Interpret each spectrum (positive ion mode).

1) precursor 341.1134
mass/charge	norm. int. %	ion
103.0542	19	C8H7+
107.0492	6	C7H7O+
125.0710	4	C6H9N2O+
130.0652	25	C9H8N+
131.0489	19	C9H7O+
138.0546	4	C7H8NO2+
166.0502	30	C8H8NO3+ loss of C10H9NO2
176.0706	6	C10H10NO2+ loss of C8H7NO3
193.0610	5	C9H9N2O3+ loss of C9H8O2
267.1133	13	C16H15N2O2+ loss of C2H2O3
269.1273	35	C16H17N2O2+ loss of C2O3
295.1068	100	C17H15N2O3+ loss of CH2O2
313.1176	70	C17H17N2O4+ loss of CO
341.1135	84	C18H17N2O5+ (precursor)
Result: Ion formula probably C18H17N2O5+. (p = 0.56). Elutes at 179 s.

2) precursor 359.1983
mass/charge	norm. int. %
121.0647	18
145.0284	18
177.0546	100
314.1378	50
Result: Unknown. Elutes at 179 s.

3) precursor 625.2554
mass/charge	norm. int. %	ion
121.0649	84	C8H9O+
164.0704	5	C9H10NO2+
175.0757	7	C11H11O2+
177.0551	9	C10H9O3+
201.0544	100	C12H9O3+
265.0850	9	C17H13O3+
272.1278	19	C16H18NO3+
291.0651	6	C18H11O4+
297.1138	6
323.0904	16	C19H15O5+
325.1068	18	C19H17O5+
454.3557	5
462.1920	22	C27H28NO6+ loss of C9H9NO2
488.1697	71	C28H26NO7+ loss of C8H11NO
Result: Likely formula C36H36N2O8 ([M+H]+, ion C36H37N2O8+). (p = 0.97). Elutes at 213 s.
Candidates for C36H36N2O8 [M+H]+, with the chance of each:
- Cannabisin D, COc1cc(C2c3cc(O)c(OC)cc3C=C(C(=O)NCCc3ccc(O)cc3)C2C(=O)NCCc2ccc(O)cc2)ccc1O, p=0.10
- Grossamide or its isomer, COc1cc(C2Oc3c(OC)cc(C=CC(=O)NCCc4ccc(O)cc4)cc3C2C(=O)NCCc2ccc(O)cc2)ccc1O, p=0.09
- Heliotropamide, COc1cc(C=C2C(=O)N(CCc3ccc(O)cc3)C(c3ccc(O)c(OC)c3)C2C(=O)NCCc2ccc(O)cc2)ccc1O, p=0.05
- COc1cc(C=C(C(=O)NCCc2ccc(O)cc2)C(=Cc2ccc(O)c(OC)c2)C(=O)NCCc2ccc(O)cc2)ccc1O, p=0.05
- COc1cc(C2c3cc(O)c(OC)cc3C(=CC(=O)NCCc3ccc(O)cc3)C2C(=O)NCCc2ccc(O)cc2)ccc1O, p=0.05
- other, p=0.66

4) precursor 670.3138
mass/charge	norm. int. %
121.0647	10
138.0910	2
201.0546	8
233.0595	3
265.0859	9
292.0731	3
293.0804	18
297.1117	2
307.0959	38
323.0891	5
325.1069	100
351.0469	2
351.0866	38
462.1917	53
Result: Not annotated. Elutes at 230 s.

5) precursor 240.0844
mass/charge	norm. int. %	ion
87.0441	77	C4H7O2+ loss of C5H8NNaO3
158.0811	30	C7H12NO3+ loss of C2H3NaO2
172.0969	100	C8H14NO3+ loss of CHNaO2
179.8234	3
180.0631	4
208.1317	4
238.0132	3
240.0843	29	C9H15NNaO5+ (precursor)
Result: Likely formula C9H15NO5 ([M+Na]+, ion C9H15NNaO5+). Likely class: Carboxylic acids and derivatives. Another ion of the same compound would help confirm this. (p = 0.91). Elutes at 214 s.

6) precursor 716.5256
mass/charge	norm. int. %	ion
81.0700	19	C6H9+
83.0857	5	C6H11+
95.0855	18	C7H11+
109.1016	5	C8H13+
123.1167	6	C9H15+
137.9216	5
233.0634	4
482.2419	5
575.5041	100	C37H67O4+ loss of C2H8NO4P
601.7972	6
Result: Level 3: PE 34:2 | C39H74NO8P | [M+H]+. Elutes at 258 s.

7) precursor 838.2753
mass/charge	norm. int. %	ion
75.9432	3
83.9546	3
109.0281	20	C6H5O2+
127.0393	6	C6H7O3+
140.1859	3
145.0287	14	C9H5O2+
152.9091	3
177.0546	100	C10H9O3+
177.1255	3
206.1788	3
261.7349	3
303.0861	14	C16H15O6+
402.2908	3
412.4852	3
Result: [M+NH4]+ of C38H44O20: Smiglaside C (Not validated), COc1cc(C=CC(=O)OCC2OC(CO)(OC3OC(COC(C)=O)C(OC(C)=O)C(O)C3OC(C)=O)C(OC(=O)C=Cc3ccc(O)c(OC)c3)C2O)ccc1O, or an isomer much like it. Likely class: Carboxylic acids and derivatives. (p = 0.97). Elutes at 228 s.
Candidates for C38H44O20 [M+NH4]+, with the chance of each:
- Smiglaside C (Not validated), COc1cc(C=CC(=O)OCC2OC(CO)(OC3OC(COC(C)=O)C(OC(C)=O)C(O)C3OC(C)=O)C(OC(=O)C=Cc3ccc(O)c(OC)c3)C2O)ccc1O, p=0.35
- COc1cc(C=CC(=O)OCC2OC(COC(C)=O)(OC3OC(COC(C)=O)C(O)C(O)C3O)C(OC(=O)C=Cc3ccc(O)c(OC)c3)C2OC(C)=O)ccc1O, p=0.03
- other, p=0.62

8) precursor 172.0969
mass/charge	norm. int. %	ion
86.0602	5	C4H8NO+ loss of C4H6O2
87.0441	100	C4H7O2+ loss of C4H7NO
89.9398	2
101.0600	3
125.9603	2
130.9665	6
148.9771	17
172.0970	33	C8H14NO3+ (precursor)
Result: The ion is C8H14NO3+. May be an in-source fragment. (p = 0.95). Elutes at 192 s.

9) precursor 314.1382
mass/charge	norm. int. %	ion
121.0647	24	C8H9O+ loss of C10H11NO3
145.0284	26	C9H5O2+ loss of C9H15NO2
177.0546	100	C10H9O3+ loss of C8H11NO
233.1920	2
290.9268	2
314.1375	20	C18H20NO4+ (precursor)
Result: The ion is C18H20NO4+. Likely class: Phenols. (p = 1.00). Elutes at 194 s.

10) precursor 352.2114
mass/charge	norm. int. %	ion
109.1012	4	C8H13+
116.0706	35	C5H10NO2+
149.1323	3
151.1477	3
195.1381	20	C12H19O2+ loss of C7H11NO3
306.2059	100	C18H28NO3+ loss of CH2O2
334.1995	12
352.2132	15	C19H30NO5+ (precursor)
Result: Likely formula C19H29NO5 ([M+H]+, ion C19H30NO5+). Likely class: Carboxylic acids and derivatives. (p = 0.94). Elutes at 238 s.

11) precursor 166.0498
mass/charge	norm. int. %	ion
95.0491	12	C6H7O+ loss of C2HNO2
107.0365	1
110.0600	5	C6H8NO+ loss of C2O2
122.0600	11	C7H8NO+ loss of CO2
123.0440	14	C7H7O2+ loss of HNCO
138.0549	3	C7H8NO2+ loss of CO
141.0546	2
151.0265	2	C7H5NO3+•
166.0499	100	C8H8NO3+ (precursor)
Result: [M+H]+ of C8H7NO3. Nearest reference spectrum Coixol, COc1ccc2[nH]c(=O)oc2c1; the fit is partial, so an isomer is as likely. Class: Organoheterocyclic compounds > Benzoxazoles. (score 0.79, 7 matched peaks). Elutes at 147 s.

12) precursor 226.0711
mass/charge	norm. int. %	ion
95.0491	11	C6H7O+ loss of C4H5NO4
110.0600	12	C6H8NO+ loss of C4H4O4
122.0599	9	C7H8NO+ loss of C3H4O4
123.0439	10	C7H7O2+ loss of C3H5NO3
138.0549	14	C7H8NO2+ loss of C3H4O3
151.0264	4
166.0498	100	C8H8NO3+ loss of C2H4O2
Result: The ion is C10H12NO5+. May be an in-source fragment. (p = 1.00). Elutes at 133 s.

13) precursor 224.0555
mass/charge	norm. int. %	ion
110.0363	6	C6H6O2+•
113.9638	5
123.0445	5	C7H7O2+ loss of C3H3NO3
125.0602	12	C7H9O2+ loss of C3HNO3
137.0473	31	C7H7NO2+•
155.9747	14
159.9685	4
166.0141	13	C7H4NO4+ loss of C3H6O
179.0574	43	C9H9NO3+•
180.0294	14	C8H6NO4+ loss of C2H4O
181.0376	7	C8H7NO4+•
196.0601	60	C9H10NO4+ loss of CO
200.9718	15
224.0555	100	C10H10NO5+ (precursor)
Result: Ion formula probably C10H10NO5+. (p = 0.82). Elutes at 139 s.
Candidates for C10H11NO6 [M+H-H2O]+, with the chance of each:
- COc1cc(CC(=O)O)c([N+](=O)[O-])cc1OC, p=0.09
- 2,4-Dihydroxy-7,8-dimethoxy-2H-1,4-benzoxazin-3(4H)-one, COc1ccc2c(c1OC)OC(O)C(=O)N2O, p=0.09
- other, p=0.82

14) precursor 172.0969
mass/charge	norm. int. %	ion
87.0441	100	C4H7O2+ loss of C4H7NO
101.0596	3
130.9663	5
148.9772	10
172.0969	25	C8H14NO3+ (precursor)
Result: The ion is C8H14NO3+. May be an in-source fragment. (p = 0.93). Elutes at 203 s.

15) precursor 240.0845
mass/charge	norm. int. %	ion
86.0600	3
87.0441	73	C4H7O2+ loss of C5H8NNaO3
158.0813	32	C7H12NO3+ loss of C2H3NaO2
172.0968	100	C8H14NO3+ loss of CHNaO2
180.0629	4
240.0837	17	C9H15NNaO5+ (precursor)
Result: Likely formula C9H15NO5 ([M+Na]+, ion C9H15NNaO5+). Likely class: Carboxylic acids and derivatives. Another ion of the same compound would help confirm this. (p = 0.91). Elutes at 257 s.

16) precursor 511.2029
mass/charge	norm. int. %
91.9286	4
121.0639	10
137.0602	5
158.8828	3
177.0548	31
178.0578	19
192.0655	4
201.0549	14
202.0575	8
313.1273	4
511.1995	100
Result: Unassigned. Elutes at 185 s.

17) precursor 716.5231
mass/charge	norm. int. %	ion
81.0702	18	C6H9+
83.0857	5	C6H11+
95.0857	19	C7H11+
99.1072	5
109.1012	11	C8H13+
120.0526	5
239.2929	4
327.1753	5	C24H23O+
575.5038	100	C37H67O4+ loss of C2H8NO4P
Result: phosphatidylethanolamine; PE 34:2; C39H74NO8P; [M+H]+. Elutes at 253 s.

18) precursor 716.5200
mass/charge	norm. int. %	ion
81.0701	18	C6H9+
95.0854	12	C7H11+
109.1014	10	C8H13+
214.0846	6	C6H17NO5P+
272.0155	5
306.2784	6	C20H36NO+
374.7901	6
377.6846	6
472.0455	6
575.5048	100	C37H67O4+ loss of C2H8NO4P
Result: Lipid: PE 34:2 (C39H74NO8P, [M+H]+). Elutes at 241 s.

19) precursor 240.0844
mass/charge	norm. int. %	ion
84.9605	2
86.0602	3
87.0441	56	C4H7O2+ loss of C5H8NNaO3
158.0815	29	C7H12NO3+ loss of C2H3NaO2
172.0969	100	C8H14NO3+ loss of CHNaO2
234.9605	2
240.0844	15	C9H15NNaO5+ (precursor)
Result: Likely formula C9H15NO5 ([M+Na]+, ion C9H15NNaO5+). Likely class: Carboxylic acids and derivatives. Another ion of the same compound would help confirm this. (p = 0.92). Elutes at 224 s.

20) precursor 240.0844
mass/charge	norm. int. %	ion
86.0600	3
87.0441	62	C4H7O2+ loss of C5H8NNaO3
158.0812	27	C7H12NO3+ loss of C2H3NaO2
172.0969	100	C8H14NO3+ loss of CHNaO2
175.0241	2
183.0536	2
240.0848	17	C9H15NNaO5+ (precursor)
Result: Likely formula C9H15NO5 ([M+Na]+, ion C9H15NNaO5+). Likely class: Carboxylic acids and derivatives. Another ion of the same compound would help confirm this. (p = 0.92). Elutes at 240 s.

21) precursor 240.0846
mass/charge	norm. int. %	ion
87.0441	66	C4H7O2+ loss of C5H8NNaO3
158.0812	24	C7H12NO3+ loss of C2H3NaO2
172.0968	100	C8H14NO3+ loss of CHNaO2
240.0839	19	C9H15NNaO5+ (precursor)
Result: Likely formula C9H15NO5 ([M+Na]+, ion C9H15NNaO5+). Likely class: Carboxylic acids and derivatives. Another ion of the same compound would help confirm this. (p = 0.91). Elutes at 219 s.

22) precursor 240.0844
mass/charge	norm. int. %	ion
86.0601	3
87.0441	64	C4H7O2+ loss of C5H8NNaO3
158.0812	31	C7H12NO3+ loss of C2H3NaO2
172.0968	100	C8H14NO3+ loss of CHNaO2
180.0629	2
240.0844	18	C9H15NNaO5+ (precursor)
Result: Likely formula C9H15NO5 ([M+Na]+, ion C9H15NNaO5+). Likely class: Carboxylic acids and derivatives. Another ion of the same compound would help confirm this. (p = 0.91). Elutes at 251 s.

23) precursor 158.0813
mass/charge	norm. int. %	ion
86.0601	34	C4H8NO+ loss of C3H4O2
87.0441	92	C4H7O2+ loss of C3H5NO
97.0078	5
102.0914	19	C5H12NO+ loss of C2O2
106.9917	9
112.0756	9	C6H10NO+ loss of CH2O2
116.0699	2
125.0025	12
158.0812	100	C7H12NO3+ (precursor)
Result: Ion formula probably C7H12NO3+. (p = 0.76). Elutes at 259 s.

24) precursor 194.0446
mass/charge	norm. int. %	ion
95.0366	6
95.0491	23	C6H7O+ loss of C3HNO3
107.0365	3
110.0600	57	C6H8NO+ loss of C3O3
120.0444	2
122.0600	8	C7H8NO+ loss of C2O3
123.0440	7	C7H7O2+ loss of C2HNO2
135.0440	3
138.0549	7	C7H8NO2+ loss of C2O2
149.0471	18	C8H7NO2+•
151.0264	8
165.0422	2
166.0499	98	C8H8NO3+ loss of CO
194.0448	100	C9H8NO4+ (precursor)
Result: The ion is C9H8NO4+. (p = 1.00). Elutes at 134 s.

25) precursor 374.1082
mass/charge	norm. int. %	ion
86.0965	17	C5H12N+
102.0552	3
110.0602	10	C6H8NO+
122.0599	3
123.0439	6	C7H7O2+
132.1019	14	C6H14NO2+
166.0498	99	C8H8NO3+
194.0447	100	C9H8NO4+ loss of C6H12O6
197.1287	11
212.0550	11	C9H10NO5+ loss of C6H10O5
215.1397	4
Result: The ion is C15H20NO10+. Likely class: Organooxygen compounds. (p = 1.00). Elutes at 140 s.

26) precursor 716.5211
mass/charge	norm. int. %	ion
81.0700	11	C6H9+
95.0854	8	C7H11+
109.1013	11	C8H13+
112.0956	5
225.9687	5
359.4346	6
373.4529	5
391.4061	5
575.5036	100	C37H67O4+ loss of C2H8NO4P
578.1332	6
627.4165	5
Result: PE 34:2, C39H74NO8P, [M+H]+; phosphatidylethanolamine by its class-specific fragments. Sum composition; the individual chains are not resolved. Elutes at 238 s.

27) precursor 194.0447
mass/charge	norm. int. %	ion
95.0365	5
95.0491	22	C6H7O+ loss of C3HNO3
107.0365	3
107.0490	8	C7H7O+ loss of C2HNO3
110.0600	47	C6H8NO+ loss of C3O3
122.0601	7	C7H8NO+ loss of C2O3
123.0440	6	C7H7O2+ loss of C2HNO2
135.0440	100	C8H7O2+ loss of CHNO2
138.0546	7	C7H8NO2+ loss of C2O2
149.0474	16	C8H7NO2+•
151.0266	7
166.0499	91	C8H8NO3+ loss of CO
194.0447	92	C9H8NO4+ (precursor)
Result: The ion is C9H8NO4+. (p = 1.00). Elutes at 152 s.

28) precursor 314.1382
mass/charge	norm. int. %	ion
93.0698	3	C7H9+
117.0333	3	C8H5O+ loss of C10H15NO3
121.0647	34	C8H9O+ (*CCc1ccc(O)cc1)
145.0284	32	C9H5O2+ loss of C9H15NO2
177.0545	100	C10H9O3+ feruloyl acylium
314.1377	19	C18H20NO4+ (precursor)
Result: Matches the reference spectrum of feruloyltyramine. Formula C18H19NO4, ion [M+H]+, structure COc1cc(C=CC(=O)NCCc2ccc(O)cc2)ccc1O. Belongs to Phenols. Elutes at 188 s.

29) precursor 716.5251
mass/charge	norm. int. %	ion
81.0701	11	C6H9+
83.0859	5	C6H11+
95.0856	27	C7H11+
109.1014	9	C8H13+
123.1172	6	C9H15+
137.1324	6	C10H17+
181.1041	5
283.3456	5
291.8517	6
429.7263	5
575.5034	100	C37H67O4+ loss of C2H8NO4P
Result: PE 34:2, C39H74NO8P, [M+H]+; phosphatidylethanolamine by its class-specific fragments. Sum composition; the individual chains are not resolved. Elutes at 247 s.

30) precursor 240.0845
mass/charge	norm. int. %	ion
86.0603	2
87.0441	70	C4H7O2+ loss of C5H8NNaO3
158.0814	30	C7H12NO3+ loss of C2H3NaO2
172.0969	100	C8H14NO3+ loss of CHNaO2
180.0630	2
240.0847	15	C9H15NNaO5+ (precursor)
Result: Likely formula C9H15NO5 ([M+Na]+, ion C9H15NNaO5+). Likely class: Carboxylic acids and derivatives. Another ion of the same compound would help confirm this. (p = 0.91). Elutes at 246 s.

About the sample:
Species: Zea mays, Bacillus subtilis
Instrument: Q-Exactive
Preparation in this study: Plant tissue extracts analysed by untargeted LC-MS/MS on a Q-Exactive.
Material: root
Time: time point T1
Title: Corn Time Laps II
Repository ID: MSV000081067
